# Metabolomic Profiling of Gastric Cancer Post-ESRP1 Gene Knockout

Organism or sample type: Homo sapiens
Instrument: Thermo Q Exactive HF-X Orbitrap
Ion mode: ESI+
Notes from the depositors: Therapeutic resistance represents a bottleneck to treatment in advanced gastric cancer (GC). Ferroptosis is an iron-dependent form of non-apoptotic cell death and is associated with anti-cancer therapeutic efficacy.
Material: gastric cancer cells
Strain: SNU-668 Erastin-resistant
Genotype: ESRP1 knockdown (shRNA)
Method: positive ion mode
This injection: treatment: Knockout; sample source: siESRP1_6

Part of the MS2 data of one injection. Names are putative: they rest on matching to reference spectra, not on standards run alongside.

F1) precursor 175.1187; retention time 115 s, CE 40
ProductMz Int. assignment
56.965 74
60.056 346
68.983 32
70.066 1000 C4H8N+ (loss of C2H7N3O2)
71.069 31
72.081 54 C4H10N+ (loss of C2H5N3O2)
84.960 101
86.993 52
105.003 56
112.087 35 C5H10N3+ (loss of CH5NO2)
113.071 184 C5H9N2O+ (loss of CH6N2O)
114.056 33
115.087 60 C5H11N2O+ (loss of CH4N2O)
116.071 331 C5H10NO2+ (loss of CH5N3)
130.097 97 C5H12N3O+ (loss of CH3NO)
133.102 32
138.965 58
156.974 187
157.109 33 C6H13N4O+ (loss of H2O)
158.092 92 C6H12N3O2+ (loss of NH3)
159.076 214
175.118 502 C6H15N4O2+ (precursor)
Interpretation: Level 3: C6H14N4O2 | [M+H]+ | Arginine or isomer | N=C(N)NCCCC(N)C(=O)O. Class: Organic acids and derivatives / Carboxylic acids and derivatives.

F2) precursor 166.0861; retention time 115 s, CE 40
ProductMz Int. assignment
103.054 68 C8H7+ (loss of CH5NO2)
120.081 1000 C8H10N+ (loss of CH2O2)
121.084 85
166.088 30 C9H12NO2+ (precursor)
Interpretation: Putatively Phenylalanine (C9H11NO2, [M+H]+): c1cccc(CC(N)C(=O)O)c1. (Organic acids and derivatives > Carboxylic acids and derivatives)

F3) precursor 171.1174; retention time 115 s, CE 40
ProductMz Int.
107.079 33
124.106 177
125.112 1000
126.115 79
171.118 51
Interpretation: Unknown.

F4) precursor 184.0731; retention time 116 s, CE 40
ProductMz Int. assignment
60.081 119 C3H10N+ protonated trimethylamine
71.073 51
86.097 551 C5H12N+ (loss of H3PO4)
87.100 29
98.984 73 H4O4P+ (loss of C5H11N)
104.107 26 C5H14NO+ choline
105.033 43
106.037 60
125.000 459 C2H6O4P+ (loss of C3H9N)
138.964 39
156.974 113
174.985 25
184.073 1000 C5H15NO4P+ (precursor)
Interpretation: [M]+, C5H15NO4P, C[N+](C)(C)CCOP(=O)(O)O, Phosphocholine [level 2] Isomers are not excluded. Belongs to Organonitrogen compounds.

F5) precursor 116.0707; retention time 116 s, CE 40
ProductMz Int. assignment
70.066 1000 C4H8N+ (loss of CH2O2)
71.069 36
116.071 182 C5H10NO2+ (precursor)
Interpretation: Composition C5H10NO2+; not identified further. Class: Carboxylic acids and derivatives. Possibly formed in the source.

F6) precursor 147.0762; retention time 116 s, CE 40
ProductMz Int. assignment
56.050 53 C3H6N+ (loss of C2H5NO3)
68.983 58
71.879 45
84.045 1000 C4H6NO+ (loss of CH5NO2)
84.081 99
86.993 106
91.054 67
102.054 215 C4H8NO2+ (loss of CH3NO)
105.003 84
120.090 48
130.049 235
Interpretation: [M+H]+ of Glutamine (C5H10N2O3); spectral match. N=C(O)CCC(N)C(=O)O. Compound class: Organic acids and derivatives / Carboxylic acids and derivatives.

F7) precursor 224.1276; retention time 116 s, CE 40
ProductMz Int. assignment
58.066 99 C3H8N+ (loss of C9H10O3)
60.081 55 C3H10N+ (loss of C9H8O3)
77.039 55 C6H5+ (loss of C6H13NO3)
79.055 159 C6H7+ (loss of C6H11NO3)
91.054 127 C7H7+ (loss of C5H11NO3)
93.070 506 C7H9+ (loss of C5H9NO3)
94.073 24
95.049 25 C6H7O+ (loss of C6H11NO2)
103.054 26 C8H7+ (loss of C4H11NO3)
119.049 53 C8H7O+ (loss of C4H11NO2)
121.065 186 C8H9O+ (loss of C4H9NO2)
165.054 348 C9H9O3+ (loss of C3H9N)
165.085 21
166.057 18
209.012 21
210.012 26
211.011 18
224.128 1000 C12H18NO3+ (precursor)
Interpretation: Composition C12H18NO3+; not identified further.
Possible structures for C12H18NO3 [M]+ (probability): tyrosine betaine, C[N+](C)(C)C(Cc1ccc(O)cc1)C(=O)O 10%; C[N+](C)(C)CC(OC(=O)O)c1ccccc1 (in silico) 5%; other 85%

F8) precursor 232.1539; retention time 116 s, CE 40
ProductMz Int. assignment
60.081 94 C3H10N+ (loss of C8H12O4)
85.029 1000 C4H5O2+ (loss of C7H17NO2)
86.032 32
173.081 117 C8H13O4+ (loss of C3H9N)
232.154 482 C11H22NO4+ (precursor)
Interpretation: C11H21NO4, seen as [M+H]+: CAR 4:0. Compound class: acylcarnitine.
